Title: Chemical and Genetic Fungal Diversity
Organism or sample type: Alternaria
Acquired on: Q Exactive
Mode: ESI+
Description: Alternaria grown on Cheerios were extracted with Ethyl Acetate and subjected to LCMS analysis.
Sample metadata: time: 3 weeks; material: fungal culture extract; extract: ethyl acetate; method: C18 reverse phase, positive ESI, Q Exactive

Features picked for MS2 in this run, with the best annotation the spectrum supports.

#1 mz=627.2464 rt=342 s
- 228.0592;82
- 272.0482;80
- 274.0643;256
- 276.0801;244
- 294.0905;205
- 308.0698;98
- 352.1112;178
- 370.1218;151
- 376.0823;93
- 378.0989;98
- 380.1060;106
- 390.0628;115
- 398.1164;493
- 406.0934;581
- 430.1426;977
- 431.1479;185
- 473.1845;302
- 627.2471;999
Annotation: Unassigned.

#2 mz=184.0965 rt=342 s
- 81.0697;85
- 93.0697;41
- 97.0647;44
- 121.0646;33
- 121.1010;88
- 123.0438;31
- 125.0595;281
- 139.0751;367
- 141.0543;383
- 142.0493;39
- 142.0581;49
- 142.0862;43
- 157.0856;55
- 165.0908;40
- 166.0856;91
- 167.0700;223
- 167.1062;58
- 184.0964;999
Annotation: Likely formula C9H13NO3 ([M+H]+, ion C9H14NO3+).
Structure candidates for C9H13NO3 [M+H]+, most likely first: 3-Aipta, CC(=O)C1=C(O)C(C(C)C)NC1=O 0.20; other 0.80
Fragment ions: 81.0697: C6H9+; 93.0697: C7H9+; 97.0647: C6H9O+; 121.0646: C8H9O+; 123.0438: C7H7O2+; 125.0595: C7H9O2+; 139.0751: C8H11O2+; 141.0543: C7H9O3+; 142.0493: C6H8NO3+; 142.0862: C7H12NO2+; 157.0856: C8H13O3+; 166.0856: C9H12NO2+; 167.0700: C9H11O3+; 184.0964: C9H14NO3+ precursor

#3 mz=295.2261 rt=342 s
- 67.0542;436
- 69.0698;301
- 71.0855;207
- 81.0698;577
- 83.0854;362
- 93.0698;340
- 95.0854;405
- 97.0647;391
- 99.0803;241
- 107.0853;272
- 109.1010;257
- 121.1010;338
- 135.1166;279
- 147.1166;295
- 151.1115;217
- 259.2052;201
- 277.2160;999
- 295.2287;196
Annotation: Ion formula C18H31O3+; adduct and structure open.
Fragment ions: 67.0542: C5H7+; 69.0698: C5H9+; 71.0855: C5H11+; 81.0698: C6H9+; 83.0854: C6H11+; 93.0698: C7H9+; 95.0854: C7H11+; 97.0647: C6H9O+; 99.0803: C6H11O+; 107.0853: C8H11+; 109.1010: C8H13+; 135.1166: C10H15+; 151.1115: C10H15O+; 259.2052: C18H27O+; 277.2160: C18H29O2+; 295.2287: C18H31O3+ precursor

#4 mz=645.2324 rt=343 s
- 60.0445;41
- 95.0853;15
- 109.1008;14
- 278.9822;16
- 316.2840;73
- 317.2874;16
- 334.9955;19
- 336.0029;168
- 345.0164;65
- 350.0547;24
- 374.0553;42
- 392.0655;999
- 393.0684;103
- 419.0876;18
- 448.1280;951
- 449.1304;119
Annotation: Unassigned.

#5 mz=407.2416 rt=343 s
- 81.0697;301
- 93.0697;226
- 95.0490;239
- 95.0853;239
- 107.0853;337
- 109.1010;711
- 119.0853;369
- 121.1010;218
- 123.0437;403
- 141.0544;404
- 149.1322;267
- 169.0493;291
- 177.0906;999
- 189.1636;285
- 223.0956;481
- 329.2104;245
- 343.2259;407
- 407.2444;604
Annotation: Likely formula C23H34O6 ([M+H]+, ion C23H35O6+).
Fragment ions: 81.0697: C6H9+; 93.0697: C7H9+; 95.0490: C6H7O+; 95.0853: C7H11+; 107.0853: C8H11+; 109.1010: C8H13+; 119.0853: C9H11+; 123.0437: C7H7O2+; 141.0544: C7H9O3+; 149.1322: C11H17+; 169.0493: C8H9O4+; 177.0906: C11H13O2+; 189.1636: C14H21+; 223.0956: C12H15O4+; 329.2104: C21H29O3+; 343.2259: C22H31O3+; 407.2444: C23H35O6+ precursor

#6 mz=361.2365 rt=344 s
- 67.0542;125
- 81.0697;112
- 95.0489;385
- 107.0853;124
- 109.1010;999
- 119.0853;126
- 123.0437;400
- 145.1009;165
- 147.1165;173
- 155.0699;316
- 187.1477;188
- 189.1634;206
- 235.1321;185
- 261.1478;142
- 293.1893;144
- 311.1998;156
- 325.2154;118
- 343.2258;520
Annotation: Ion formula C22H33O4+; adduct and structure open. Likely class: Prenol lipids.
Fragment ions: 67.0542: C5H7+; 81.0697: C6H9+; 95.0489: C6H7O+; 107.0853: C8H11+; 109.1010: C8H13+; 119.0853: C9H11+; 123.0437: C7H7O2+; 145.1009: C11H13+; 155.0699: C8H11O3+; 187.1477: C14H19+; 189.1634: C14H21+; 235.1321: C14H19O3+; 261.1478: C16H21O3+; 293.1893: C21H25O+; 311.1998: C21H27O2+; 325.2154: C22H29O2+; 343.2258: C22H31O3+

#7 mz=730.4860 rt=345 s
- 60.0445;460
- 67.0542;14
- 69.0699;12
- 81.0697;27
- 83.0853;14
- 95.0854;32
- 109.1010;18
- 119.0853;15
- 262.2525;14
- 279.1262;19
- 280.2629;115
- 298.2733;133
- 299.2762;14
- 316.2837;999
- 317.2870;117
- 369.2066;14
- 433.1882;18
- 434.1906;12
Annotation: Not annotated.

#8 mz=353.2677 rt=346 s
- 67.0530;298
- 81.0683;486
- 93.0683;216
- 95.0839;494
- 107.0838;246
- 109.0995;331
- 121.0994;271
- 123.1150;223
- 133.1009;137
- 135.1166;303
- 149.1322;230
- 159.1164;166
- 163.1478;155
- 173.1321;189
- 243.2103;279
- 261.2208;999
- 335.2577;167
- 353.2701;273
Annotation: Ion formula C21H37O4+; adduct and structure open. Likely class: Fatty Acyls.
Fragment ions: 135.1166: C10H15+; 149.1322: C11H17+; 159.1164: C12H15+; 163.1478: C12H19+; 173.1321: C13H17+; 243.2103: C18H27+; 261.2208: C18H29O+; 335.2577: C21H35O3+; 353.2701: C21H37O4+ precursor

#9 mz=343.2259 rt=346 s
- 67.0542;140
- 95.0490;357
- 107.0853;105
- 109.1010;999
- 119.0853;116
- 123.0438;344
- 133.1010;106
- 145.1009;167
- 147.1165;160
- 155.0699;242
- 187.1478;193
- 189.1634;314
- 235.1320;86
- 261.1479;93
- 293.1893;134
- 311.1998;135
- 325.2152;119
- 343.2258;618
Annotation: Ion formula C22H31O3+; adduct and structure open. Likely class: Prenol lipids.
Fragment ions: 67.0542: C5H7+; 95.0490: C6H7O+; 107.0853: C8H11+; 109.1010: C8H13+; 119.0853: C9H11+; 123.0438: C7H7O2+; 145.1009: C11H13+; 155.0699: C8H11O3+; 187.1478: C14H19+; 189.1634: C14H21+; 235.1320: C14H19O3+; 261.1479: C16H21O3+; 293.1893: C21H25O+; 311.1998: C21H27O2+; 325.2152: C22H29O2+; 343.2258: C22H31O3+ precursor

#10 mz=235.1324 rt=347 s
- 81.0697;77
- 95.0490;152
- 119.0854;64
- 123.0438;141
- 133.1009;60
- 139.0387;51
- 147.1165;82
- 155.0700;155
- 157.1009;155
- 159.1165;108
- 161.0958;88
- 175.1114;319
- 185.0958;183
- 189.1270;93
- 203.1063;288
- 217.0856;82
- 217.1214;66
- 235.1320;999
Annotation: Ion formula C14H19O3+; adduct and structure open.
Fragment ions: 81.0697: C6H9+; 95.0490: C6H7O+; 119.0854: C9H11+; 123.0438: C7H7O2+; 139.0387: C7H7O3+; 155.0700: C8H11O3+; 157.1009: C12H13+; 159.1165: C12H15+; 161.0958: C11H13O+; 175.1114: C12H15O+; 185.0958: C13H13O+; 189.1270: C13H17O+; 203.1063: C13H15O2+; 217.1214: C14H17O2+; 235.1320: C14H19O3+ precursor

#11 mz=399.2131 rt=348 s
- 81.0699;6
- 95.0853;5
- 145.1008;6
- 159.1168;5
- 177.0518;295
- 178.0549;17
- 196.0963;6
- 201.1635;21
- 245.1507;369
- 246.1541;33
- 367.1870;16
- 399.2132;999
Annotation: Likely formula C22H32O5 ([M+Na]+, ion C22H32NaO5+).
Fragment ions: 177.0518: C8H10NaO3+; 201.1635: C15H21+; 245.1507: C14H22NaO2+; 367.1870: C21H28NaO4+; 399.2132: C22H32NaO5+ precursor

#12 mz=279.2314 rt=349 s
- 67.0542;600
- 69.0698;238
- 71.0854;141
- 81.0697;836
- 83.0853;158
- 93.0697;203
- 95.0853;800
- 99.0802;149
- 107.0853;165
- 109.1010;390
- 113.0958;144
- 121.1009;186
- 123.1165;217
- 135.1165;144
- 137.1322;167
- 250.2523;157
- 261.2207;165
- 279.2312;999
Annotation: Ion formula C18H31O2+; adduct and structure open. Likely class: Fatty Acyls.
Fragment ions: 67.0542: C5H7+; 69.0698: C5H9+; 71.0854: C5H11+; 81.0697: C6H9+; 83.0853: C6H11+; 93.0697: C7H9+; 95.0853: C7H11+; 99.0802: C6H11O+; 107.0853: C8H11+; 109.1010: C8H13+; 113.0958: C7H13O+; 123.1165: C9H15+; 135.1165: C10H15+; 137.1322: C10H17+; 261.2207: C18H29O+; 279.2312: C18H31O2+ precursor

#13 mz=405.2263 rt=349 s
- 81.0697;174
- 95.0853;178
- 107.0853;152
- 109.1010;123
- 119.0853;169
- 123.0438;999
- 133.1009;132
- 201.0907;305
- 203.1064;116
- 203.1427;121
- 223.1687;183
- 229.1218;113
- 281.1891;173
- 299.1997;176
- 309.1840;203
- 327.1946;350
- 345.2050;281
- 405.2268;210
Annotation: Ion formula C23H33O6+; adduct and structure open. Likely class: Prenol lipids.
Fragment ions: 81.0697: C6H9+; 95.0853: C7H11+; 107.0853: C8H11+; 109.1010: C8H13+; 119.0853: C9H11+; 123.0438: C7H7O2+; 201.0907: C13H13O2+; 203.1064: C13H15O2+; 203.1427: C14H19O+; 223.1687: C14H23O2+; 229.1218: C15H17O2+; 281.1891: C20H25O+; 299.1997: C20H27O2+; 309.1840: C21H25O2+; 327.1946: C21H27O3+; 345.2050: C21H29O4+; 405.2268: C23H33O6+ precursor

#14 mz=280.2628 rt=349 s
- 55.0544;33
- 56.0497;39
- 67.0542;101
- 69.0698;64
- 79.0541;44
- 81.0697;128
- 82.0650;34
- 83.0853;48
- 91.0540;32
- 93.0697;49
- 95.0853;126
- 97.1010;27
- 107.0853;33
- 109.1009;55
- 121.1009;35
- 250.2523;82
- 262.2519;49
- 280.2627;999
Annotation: Ion formula C18H34NO+; adduct and structure open.
Fragment ions: 55.0544: C4H7+; 56.0497: C3H6N+; 67.0542: C5H7+; 69.0698: C5H9+; 79.0541: C6H7+; 81.0697: C6H9+; 82.0650: C5H8N+; 83.0853: C6H11+; 91.0540: C7H7+; 93.0697: C7H9+; 95.0853: C7H11+; 97.1010: C7H13+; 107.0853: C8H11+; 109.1009: C8H13+; 250.2523: C17H32N+; 262.2519: C18H32N+; 280.2627: C18H34NO+ precursor

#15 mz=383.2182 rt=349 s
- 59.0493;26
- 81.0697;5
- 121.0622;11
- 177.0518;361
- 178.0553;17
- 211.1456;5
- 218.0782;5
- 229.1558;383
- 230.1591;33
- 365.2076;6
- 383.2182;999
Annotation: Likely formula C22H32O4 ([M+Na]+, ion C22H32NaO4+). Likely class: Prenol lipids.
Fragment ions: 59.0493: C3H7O+; 177.0518: C8H10NaO3+; 229.1558: C14H22NaO+; 383.2182: C22H32NaO4+ precursor

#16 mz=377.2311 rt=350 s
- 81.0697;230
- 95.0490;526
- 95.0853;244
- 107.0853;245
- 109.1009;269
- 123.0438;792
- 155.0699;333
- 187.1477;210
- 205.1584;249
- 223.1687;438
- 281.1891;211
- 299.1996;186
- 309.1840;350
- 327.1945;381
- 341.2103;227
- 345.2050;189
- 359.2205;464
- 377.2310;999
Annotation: Ion formula C22H33O5+; adduct and structure open. Likely class: Prenol lipids.
Fragment ions: 81.0697: C6H9+; 95.0490: C6H7O+; 95.0853: C7H11+; 107.0853: C8H11+; 109.1009: C8H13+; 123.0438: C7H7O2+; 155.0699: C8H11O3+; 187.1477: C14H19+; 205.1584: C14H21O+; 223.1687: C14H23O2+; 281.1891: C20H25O+; 299.1996: C20H27O2+; 309.1840: C21H25O2+; 327.1945: C21H27O3+; 341.2103: C22H29O3+; 345.2050: C21H29O4+; 359.2205: C22H31O4+; 377.2310: C22H33O5+ precursor

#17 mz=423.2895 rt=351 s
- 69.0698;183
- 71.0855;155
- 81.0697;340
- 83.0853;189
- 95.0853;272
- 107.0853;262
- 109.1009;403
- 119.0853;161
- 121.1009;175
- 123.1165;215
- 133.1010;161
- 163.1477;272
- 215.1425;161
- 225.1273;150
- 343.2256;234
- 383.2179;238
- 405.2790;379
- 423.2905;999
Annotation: Ion formula C28H39O3+; adduct and structure open.
Fragment ions: 69.0698: C5H9+; 71.0855: C5H11+; 81.0697: C6H9+; 83.0853: C6H11+; 95.0853: C7H11+; 107.0853: C8H11+; 109.1009: C8H13+; 119.0853: C9H11+; 123.1165: C9H15+; 163.1477: C12H19+; 215.1425: C15H19O+; 225.1273: C16H17O+; 343.2256: C22H31O3+; 405.2790: C28H37O2+; 423.2905: C28H39O3+ precursor

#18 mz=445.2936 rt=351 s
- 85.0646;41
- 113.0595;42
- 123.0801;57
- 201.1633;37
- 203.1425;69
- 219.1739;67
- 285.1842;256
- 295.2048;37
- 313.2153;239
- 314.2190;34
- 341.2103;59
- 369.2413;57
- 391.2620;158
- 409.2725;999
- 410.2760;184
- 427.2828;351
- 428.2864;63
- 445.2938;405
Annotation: Ion formula C27H41O5+; adduct and structure open.
Fragment ions: 85.0646: C5H9O+; 113.0595: C6H9O2+; 123.0801: C8H11O+; 203.1425: C14H19O+; 219.1739: C15H23O+; 285.1842: C19H25O2+; 313.2153: C21H29O2+; 341.2103: C22H29O3+; 369.2413: C24H33O3+; 391.2620: C27H35O2+; 409.2725: C27H37O3+; 427.2828: C27H39O4+; 445.2938: C27H41O5+ precursor

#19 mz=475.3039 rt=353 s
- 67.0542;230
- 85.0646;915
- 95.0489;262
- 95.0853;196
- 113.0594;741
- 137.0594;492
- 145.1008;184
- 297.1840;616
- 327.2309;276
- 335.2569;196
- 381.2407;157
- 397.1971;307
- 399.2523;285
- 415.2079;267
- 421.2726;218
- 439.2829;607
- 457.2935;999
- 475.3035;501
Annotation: Ion formula C28H43O6+; adduct and structure open.
Fragment ions: 67.0542: C5H7+; 85.0646: C5H9O+; 95.0489: C6H7O+; 95.0853: C7H11+; 113.0594: C6H9O2+; 137.0594: C8H9O2+; 145.1008: C11H13+; 297.1840: C20H25O2+; 327.2309: C22H31O2+; 335.2569: C21H35O3+; 381.2407: C25H33O3+; 399.2523: C25H35O4+; 421.2726: C28H37O3+; 439.2829: C28H39O4+; 457.2935: C28H41O5+; 475.3035: C28H43O6+ precursor

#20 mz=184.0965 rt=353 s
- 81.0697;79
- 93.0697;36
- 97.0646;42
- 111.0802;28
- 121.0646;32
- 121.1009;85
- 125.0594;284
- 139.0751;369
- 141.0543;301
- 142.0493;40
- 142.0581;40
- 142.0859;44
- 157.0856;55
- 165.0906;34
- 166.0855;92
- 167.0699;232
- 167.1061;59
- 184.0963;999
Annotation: Likely formula C9H13NO3 ([M+H]+, ion C9H14NO3+).
Structure candidates for C9H13NO3 [M+H]+, most likely first: 3-Aipta, CC(=O)C1=C(O)C(C(C)C)NC1=O 0.20; other 0.80
Fragment ions: 81.0697: C6H9+; 93.0697: C7H9+; 97.0646: C6H9O+; 111.0802: C7H11O+; 121.0646: C8H9O+; 125.0594: C7H9O2+; 139.0751: C8H11O2+; 141.0543: C7H9O3+; 142.0493: C6H8NO3+; 142.0859: C7H12NO2+; 157.0856: C8H13O3+; 166.0855: C9H12NO2+; 167.0699: C9H11O3+; 184.0963: C9H14NO3+ precursor

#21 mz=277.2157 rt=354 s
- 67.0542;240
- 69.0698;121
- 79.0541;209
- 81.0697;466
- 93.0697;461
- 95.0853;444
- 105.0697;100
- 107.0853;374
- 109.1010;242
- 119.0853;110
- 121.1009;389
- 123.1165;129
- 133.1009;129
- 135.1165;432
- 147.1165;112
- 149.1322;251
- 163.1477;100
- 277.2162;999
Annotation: Ion formula C18H29O2+; adduct and structure open.
Fragment ions: 67.0542: C5H7+; 69.0698: C5H9+; 79.0541: C6H7+; 81.0697: C6H9+; 93.0697: C7H9+; 95.0853: C7H11+; 105.0697: C8H9+; 107.0853: C8H11+; 109.1010: C8H13+; 119.0853: C9H11+; 123.1165: C9H15+; 135.1165: C10H15+; 149.1322: C11H17+; 163.1477: C12H19+; 277.2162: C18H29O2+ precursor

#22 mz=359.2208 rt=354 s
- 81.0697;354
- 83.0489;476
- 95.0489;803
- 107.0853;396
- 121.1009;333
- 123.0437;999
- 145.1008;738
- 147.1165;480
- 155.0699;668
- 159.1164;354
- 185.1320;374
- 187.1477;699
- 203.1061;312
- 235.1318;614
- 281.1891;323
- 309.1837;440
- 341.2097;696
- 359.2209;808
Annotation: Ion formula C22H31O4+; adduct and structure open.
Fragment ions: 81.0697: C6H9+; 83.0489: C5H7O+; 95.0489: C6H7O+; 107.0853: C8H11+; 123.0437: C7H7O2+; 145.1008: C11H13+; 155.0699: C8H11O3+; 159.1164: C12H15+; 185.1320: C14H17+; 187.1477: C14H19+; 203.1061: C13H15O2+; 235.1318: C14H19O3+; 281.1891: C20H25O+; 309.1837: C21H25O2+; 341.2097: C22H29O3+; 359.2209: C22H31O4+ precursor

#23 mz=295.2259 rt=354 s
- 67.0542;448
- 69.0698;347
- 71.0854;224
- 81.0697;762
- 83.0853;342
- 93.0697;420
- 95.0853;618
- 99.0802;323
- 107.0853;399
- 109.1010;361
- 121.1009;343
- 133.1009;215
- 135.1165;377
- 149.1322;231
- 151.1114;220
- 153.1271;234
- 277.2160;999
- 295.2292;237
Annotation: Ion formula C18H31O3+; adduct and structure open.
Fragment ions: 67.0542: C5H7+; 69.0698: C5H9+; 71.0854: C5H11+; 81.0697: C6H9+; 83.0853: C6H11+; 93.0697: C7H9+; 95.0853: C7H11+; 99.0802: C6H11O+; 107.0853: C8H11+; 109.1010: C8H13+; 135.1165: C10H15+; 149.1322: C11H17+; 151.1114: C10H15O+; 153.1271: C10H17O+; 277.2160: C18H29O2+; 295.2292: C18H31O3+ precursor

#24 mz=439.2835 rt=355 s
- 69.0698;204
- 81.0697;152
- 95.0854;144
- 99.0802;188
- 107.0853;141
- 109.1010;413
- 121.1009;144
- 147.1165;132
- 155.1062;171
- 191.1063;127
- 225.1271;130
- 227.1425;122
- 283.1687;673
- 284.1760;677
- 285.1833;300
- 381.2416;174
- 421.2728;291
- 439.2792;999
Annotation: No confident match or formula.

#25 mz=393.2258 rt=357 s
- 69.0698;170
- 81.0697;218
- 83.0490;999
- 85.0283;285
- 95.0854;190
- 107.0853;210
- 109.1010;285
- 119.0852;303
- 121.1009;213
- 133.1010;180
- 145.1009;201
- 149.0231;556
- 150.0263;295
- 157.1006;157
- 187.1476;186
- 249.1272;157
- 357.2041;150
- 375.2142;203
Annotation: Likely formula C22H32O6 ([M+H]+, ion C22H33O6+).
Structure candidates for C22H32O6 [M+H]+, most likely first: C=C1CCC2C(C)(CO)C(O)CCC2(C)C1CC(OC(C)=O)C1=CCOC1=O 0.07; C=C1CCC2C(C)(CO)C(O)CCC2(C)C1CC=C1C(=O)OCC1OC(C)=O 0.05; other 0.88
Fragment ions: 69.0698: C5H9+; 81.0697: C6H9+; 83.0490: C5H7O+; 85.0283: C4H5O2+; 95.0854: C7H11+; 107.0853: C8H11+; 109.1010: C8H13+; 119.0852: C9H11+; 145.1009: C11H13+; 149.0231: C8H5O3+; 157.1006: C12H13+; 187.1476: C14H19+

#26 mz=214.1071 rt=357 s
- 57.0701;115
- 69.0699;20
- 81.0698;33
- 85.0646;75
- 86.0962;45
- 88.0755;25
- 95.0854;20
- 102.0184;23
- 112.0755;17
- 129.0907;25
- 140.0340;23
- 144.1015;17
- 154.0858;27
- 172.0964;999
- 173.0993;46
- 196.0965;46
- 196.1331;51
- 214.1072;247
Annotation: Ion formula C10H16NO4+; adduct and structure open. Possibly formed in the source.
Fragment ions: 57.0701: C4H9+; 85.0646: C5H9O+; 86.0962: C5H12N+; 172.0964: C8H14NO3+; 196.0965: C10H14NO3+; 214.1072: C10H16NO4+ precursor

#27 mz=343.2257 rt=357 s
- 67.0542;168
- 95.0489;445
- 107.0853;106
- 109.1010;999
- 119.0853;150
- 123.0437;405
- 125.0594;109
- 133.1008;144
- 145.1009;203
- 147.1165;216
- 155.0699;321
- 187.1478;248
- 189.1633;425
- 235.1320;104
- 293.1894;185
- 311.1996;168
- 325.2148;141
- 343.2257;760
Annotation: Ion formula C22H31O3+; adduct and structure open. Likely class: Prenol lipids.
Fragment ions: 67.0542: C5H7+; 95.0489: C6H7O+; 107.0853: C8H11+; 109.1010: C8H13+; 119.0853: C9H11+; 123.0437: C7H7O2+; 125.0594: C7H9O2+; 145.1009: C11H13+; 155.0699: C8H11O3+; 187.1478: C14H19+; 189.1633: C14H21+; 235.1320: C14H19O3+; 293.1894: C21H25O+; 311.1996: C21H27O2+; 325.2148: C22H29O2+; 343.2257: C22H31O3+ precursor

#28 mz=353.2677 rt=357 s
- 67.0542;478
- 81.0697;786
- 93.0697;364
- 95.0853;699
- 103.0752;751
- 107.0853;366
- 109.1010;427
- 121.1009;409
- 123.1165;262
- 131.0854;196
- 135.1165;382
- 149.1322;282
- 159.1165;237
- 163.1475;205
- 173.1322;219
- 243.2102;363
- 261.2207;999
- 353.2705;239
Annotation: [M+H]+ of MG 18:3, C21H36O4.
Fragment ions: 67.0542: C5H7+; 81.0697: C6H9+; 93.0697: C7H9+; 95.0853: C7H11+; 103.0752: C5H11O2+; 107.0853: C8H11+; 109.1010: C8H13+; 123.1165: C9H15+; 131.0854: C10H11+; 135.1165: C10H15+; 149.1322: C11H17+; 159.1165: C12H15+; 163.1475: C12H19+; 173.1322: C13H17+; 243.2102: C18H27+; 261.2207: C18H29O+; 353.2705: C21H37O4+ precursor

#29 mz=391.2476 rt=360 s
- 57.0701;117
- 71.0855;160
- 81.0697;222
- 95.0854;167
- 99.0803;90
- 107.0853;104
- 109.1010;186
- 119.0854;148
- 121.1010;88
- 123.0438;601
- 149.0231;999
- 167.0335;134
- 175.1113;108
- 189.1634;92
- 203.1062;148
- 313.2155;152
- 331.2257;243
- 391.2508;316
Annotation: Ion formula C23H35O5+; adduct and structure open.
Fragment ions: 57.0701: C4H9+; 71.0855: C5H11+; 81.0697: C6H9+; 95.0854: C7H11+; 99.0803: C6H11O+; 107.0853: C8H11+; 109.1010: C8H13+; 119.0854: C9H11+; 123.0438: C7H7O2+; 149.0231: C8H5O3+; 167.0335: C8H7O4+; 175.1113: C12H15O+; 189.1634: C14H21+; 203.1062: C13H15O2+; 313.2155: C21H29O2+; 331.2257: C21H31O3+; 391.2508: C23H35O5+ precursor
